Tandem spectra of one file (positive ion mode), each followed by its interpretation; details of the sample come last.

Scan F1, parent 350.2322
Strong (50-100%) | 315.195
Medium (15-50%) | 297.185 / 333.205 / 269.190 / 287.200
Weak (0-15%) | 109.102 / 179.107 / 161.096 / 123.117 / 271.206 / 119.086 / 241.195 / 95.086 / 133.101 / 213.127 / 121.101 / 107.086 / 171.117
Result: C20H32NO4+; most likely C20H28O4 as [M+NH4]+. No structure assigned. RT 587 s.
Peak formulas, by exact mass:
- m/z 333.205 C20H29O4+ (NH3 lost)
- m/z 315.195 C20H27O3+ (H2O + NH3 lost)
- m/z 297.185 C20H25O2+ (2 H2O + NH3 lost)
- m/z 287.200 C19H27O2+ (CH5NO2 lost)
- m/z 271.206 C19H27O+ (CH5NO3 lost)
- m/z 269.190 C19H25O+ (CH7NO3 lost)
- m/z 241.195 C18H25+ (C2H7NO4 lost)
- m/z 179.107 C11H15O2+ (C9H17NO2 lost)
- m/z 123.117 C9H15+
- m/z 119.086 C9H11+
- m/z 109.102 C8H13+
- m/z 95.086 C7H11+

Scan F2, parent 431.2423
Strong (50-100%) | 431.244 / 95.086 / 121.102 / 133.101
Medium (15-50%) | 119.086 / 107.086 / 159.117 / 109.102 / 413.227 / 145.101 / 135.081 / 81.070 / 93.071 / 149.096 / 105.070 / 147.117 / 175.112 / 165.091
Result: C25H35O6+; most likely C25H34O6 as [M+H]+. No structure assigned. RT 590 s.
Peak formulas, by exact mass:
- m/z 431.244 C25H35O6+ precursor
- m/z 175.112 C12H15O+
- m/z 165.091 C10H13O2+
- m/z 147.117 C11H15+
- m/z 119.086 C9H11+
- m/z 109.102 C8H13+
- m/z 107.086 C8H11+
- m/z 105.070 C8H9+
- m/z 95.086 C7H11+
- m/z 93.071 C7H9+
- m/z 81.070 C6H9+

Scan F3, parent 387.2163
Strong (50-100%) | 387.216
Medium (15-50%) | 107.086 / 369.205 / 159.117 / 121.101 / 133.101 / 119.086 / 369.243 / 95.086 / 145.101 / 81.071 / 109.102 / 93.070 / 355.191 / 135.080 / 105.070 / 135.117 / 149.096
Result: Ion formula C23H31O5+; adduct and structure open. RT 591 s.
Peak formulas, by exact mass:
- m/z 387.216 C23H31O5+ precursor
- m/z 355.191 C22H27O4+ (CH4O lost)
- m/z 135.117 C10H15+
- m/z 119.086 C9H11+
- m/z 109.102 C8H13+
- m/z 107.086 C8H11+
- m/z 105.070 C8H9+
- m/z 95.086 C7H11+
- m/z 93.070 C7H9+
- m/z 81.071 C6H9+

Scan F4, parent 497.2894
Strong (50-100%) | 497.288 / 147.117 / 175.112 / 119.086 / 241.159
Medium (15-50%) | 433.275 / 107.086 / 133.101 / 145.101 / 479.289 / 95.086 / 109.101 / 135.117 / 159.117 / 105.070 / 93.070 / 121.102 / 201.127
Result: Ion formula C30H41O6+; adduct and structure open. RT 594 s.
Peak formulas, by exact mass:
- m/z 497.288 C30H41O6+ precursor
- m/z 433.275 C29H37O3+ (CH2O2 + H2O lost)
- m/z 241.159 C17H21O+
- m/z 201.127 C14H17O+
- m/z 175.112 C12H15O+
- m/z 147.117 C11H15+
- m/z 135.117 C10H15+
- m/z 119.086 C9H11+
- m/z 109.101 C8H13+
- m/z 107.086 C8H11+
- m/z 105.070 C8H9+
- m/z 95.086 C7H11+
- m/z 93.070 C7H9+

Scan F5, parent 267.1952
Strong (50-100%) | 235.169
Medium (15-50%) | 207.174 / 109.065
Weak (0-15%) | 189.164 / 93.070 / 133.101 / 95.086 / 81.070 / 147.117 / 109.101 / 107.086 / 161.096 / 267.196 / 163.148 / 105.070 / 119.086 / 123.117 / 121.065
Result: Ion formula C16H27O3+; adduct and structure open. RT 596 s.
Peak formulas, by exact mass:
- m/z 267.196 C16H27O3+ precursor
- m/z 235.169 C15H23O2+ (CH4O lost)
- m/z 207.174 C14H23O+ (C2H4O2 lost)
- m/z 189.164 C14H21+ (C2H6O3 lost)
- m/z 163.148 C12H19+ (C4H8O3 lost)
- m/z 147.117 C11H15+ (C5H12O3 lost)
- m/z 123.117 C9H15+ (C7H12O3 lost)
- m/z 121.065 C8H9O+ (C8H18O2 lost)
- m/z 119.086 C9H11+ (C7H16O3 lost)
- m/z 109.101 C8H13+ (C8H14O3 lost)
- m/z 109.065 C7H9O+ (C9H18O2 lost)
- m/z 107.086 C8H11+ (C8H16O3 lost)
- m/z 105.070 C8H9+ (C8H18O3 lost)
- m/z 95.086 C7H11+ (C9H16O3 lost)
- m/z 93.070 C7H9+ (C9H18O3 lost)
- m/z 81.070 C6H9+ (C10H18O3 lost)

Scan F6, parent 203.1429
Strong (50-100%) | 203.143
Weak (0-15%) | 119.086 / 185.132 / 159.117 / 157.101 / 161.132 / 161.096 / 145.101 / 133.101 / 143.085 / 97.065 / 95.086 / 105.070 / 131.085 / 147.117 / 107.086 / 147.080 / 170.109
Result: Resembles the [M+H-2H2O]+ spectrum of Dihydrojasmonic Acid (CCCCCC1C(=O)CCC1CC(=O)O, m/z 177.1274); the precursor differs by +C2H2. Ion formula C14H19O+. Probably C2H2 more (two carbons and a double bond); the site is not known. Treat the relationship as a lead only. RT 600 s.
Peak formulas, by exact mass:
- m/z 203.143 C14H19O+ precursor
- m/z 185.132 C14H17+ (H2O lost)
- m/z 170.109 C13H14+•
- m/z 161.132 C12H17+ (C2H2O lost)
- m/z 147.117 C11H15+ (C3H4O lost)
- m/z 147.080 C10H11O+ (C4H8 lost)
- m/z 143.085 C11H11+ (C3H8O lost)
- m/z 131.085 C10H11+ (C4H8O lost)
- m/z 119.086 C9H11+ (C5H8O lost)
- m/z 107.086 C8H11+ (C6H8O lost)
- m/z 105.070 C8H9+ (C6H10O lost)
- m/z 97.065 C6H9O+ (C8H10 lost)
- m/z 95.086 C7H11+ (C7H8O lost)

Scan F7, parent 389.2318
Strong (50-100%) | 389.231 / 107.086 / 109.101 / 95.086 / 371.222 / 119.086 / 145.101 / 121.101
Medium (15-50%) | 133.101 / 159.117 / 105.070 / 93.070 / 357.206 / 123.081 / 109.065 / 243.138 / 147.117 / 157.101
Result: Ion formula C23H33O5+; adduct and structure open. RT 603 s.
Peak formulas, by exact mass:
- m/z 389.231 C23H33O5+ precursor
- m/z 371.222 C23H31O4+ (H2O lost)
- m/z 357.206 C22H29O4+ (CH4O lost)
- m/z 243.138 C16H19O2+ (C7H14O3 lost)
- m/z 147.117 C11H15+
- m/z 119.086 C9H11+
- m/z 109.101 C8H13+
- m/z 109.065 C7H9O+
- m/z 107.086 C8H11+
- m/z 105.070 C8H9+
- m/z 95.086 C7H11+
- m/z 93.070 C7H9+

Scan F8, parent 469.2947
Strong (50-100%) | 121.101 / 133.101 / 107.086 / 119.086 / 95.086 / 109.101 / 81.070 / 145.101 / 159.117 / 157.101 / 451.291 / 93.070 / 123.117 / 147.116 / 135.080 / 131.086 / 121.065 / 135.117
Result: Ion formula probably C29H41O5+. RT 606 s.
Peak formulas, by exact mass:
- m/z 147.116 C11H15+
- m/z 135.117 C10H15+
- m/z 131.086 C10H11+
- m/z 123.117 C9H15+
- m/z 121.065 C8H9O+
- m/z 119.086 C9H11+
- m/z 109.101 C8H13+
- m/z 107.086 C8H11+
- m/z 95.086 C7H11+
- m/z 93.070 C7H9+
- m/z 81.070 C6H9+

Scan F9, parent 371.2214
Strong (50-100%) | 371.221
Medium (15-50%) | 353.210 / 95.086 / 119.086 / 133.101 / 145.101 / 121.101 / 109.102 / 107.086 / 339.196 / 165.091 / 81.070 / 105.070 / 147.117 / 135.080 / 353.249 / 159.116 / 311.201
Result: Ion formula C23H31O4+; adduct and structure open. Co-elutes with F7, which gives this ion as a fragment: possibly formed in the source. RT 607 s.
Peak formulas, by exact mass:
- m/z 371.221 C23H31O4+ precursor
- m/z 353.210 C23H29O3+ (H2O lost)
- m/z 339.196 C22H27O3+ (CH4O lost)
- m/z 311.201 C21H27O2+ (C2H4O2 lost)
- m/z 165.091 C10H13O2+
- m/z 147.117 C11H15+
- m/z 119.086 C9H11+
- m/z 109.102 C8H13+
- m/z 107.086 C8H11+
- m/z 105.070 C8H9+
- m/z 95.086 C7H11+
- m/z 81.070 C6H9+

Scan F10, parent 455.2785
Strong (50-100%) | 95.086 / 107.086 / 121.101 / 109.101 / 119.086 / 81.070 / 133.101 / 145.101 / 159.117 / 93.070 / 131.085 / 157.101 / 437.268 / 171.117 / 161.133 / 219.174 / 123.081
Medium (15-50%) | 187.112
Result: Ion formula probably C28H39O5+. RT 607 s.
Peak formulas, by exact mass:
- m/z 437.268 C28H37O4+ (H2O lost)
- m/z 219.174 C15H23O+
- m/z 187.112 C13H15O+
- m/z 171.117 C13H15+
- m/z 161.133 C12H17+
- m/z 131.085 C10H11+
- m/z 119.086 C9H11+
- m/z 109.101 C8H13+
- m/z 107.086 C8H11+
- m/z 95.086 C7H11+
- m/z 93.070 C7H9+
- m/z 81.070 C6H9+

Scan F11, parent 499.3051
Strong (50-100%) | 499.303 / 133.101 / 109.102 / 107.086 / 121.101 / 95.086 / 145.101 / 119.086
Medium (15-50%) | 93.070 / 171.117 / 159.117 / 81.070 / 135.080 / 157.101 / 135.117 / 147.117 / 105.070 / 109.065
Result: Ion formula C30H43O6+; adduct and structure open. RT 608 s.
Peak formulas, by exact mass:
- m/z 499.303 C30H43O6+ precursor
- m/z 171.117 C13H15+
- m/z 147.117 C11H15+
- m/z 135.117 C10H15+
- m/z 119.086 C9H11+
- m/z 109.102 C8H13+
- m/z 109.065 C7H9O+
- m/z 107.086 C8H11+
- m/z 105.070 C8H9+
- m/z 95.086 C7H11+
- m/z 93.070 C7H9+
- m/z 81.070 C6H9+

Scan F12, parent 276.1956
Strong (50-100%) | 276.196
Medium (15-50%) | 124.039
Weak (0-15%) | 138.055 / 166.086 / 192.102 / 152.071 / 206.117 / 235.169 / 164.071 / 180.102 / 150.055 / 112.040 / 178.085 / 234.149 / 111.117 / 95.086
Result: Ion formula C17H26NO2+; adduct and structure open. RT 609 s.
Peak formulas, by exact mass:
- m/z 276.196 C17H26NO2+ precursor
- m/z 235.169 C15H23O2+ (C2H3N lost)
- m/z 206.117 C12H16NO2+ (C5H10 lost)
- m/z 192.102 C11H14NO2+ (C6H12 lost)
- m/z 166.086 C9H12NO2+ (C8H14 lost)
- m/z 164.071 C9H10NO2+ (C8H16 lost)
- m/z 152.071 C8H10NO2+ (C9H16 lost)
- m/z 138.055 C7H8NO2+ (C10H18 lost)
- m/z 124.039 C6H6NO2+ (C11H20 lost)

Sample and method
Source given for the study: environmental samples
Acquired on: Q Exactive
Preparation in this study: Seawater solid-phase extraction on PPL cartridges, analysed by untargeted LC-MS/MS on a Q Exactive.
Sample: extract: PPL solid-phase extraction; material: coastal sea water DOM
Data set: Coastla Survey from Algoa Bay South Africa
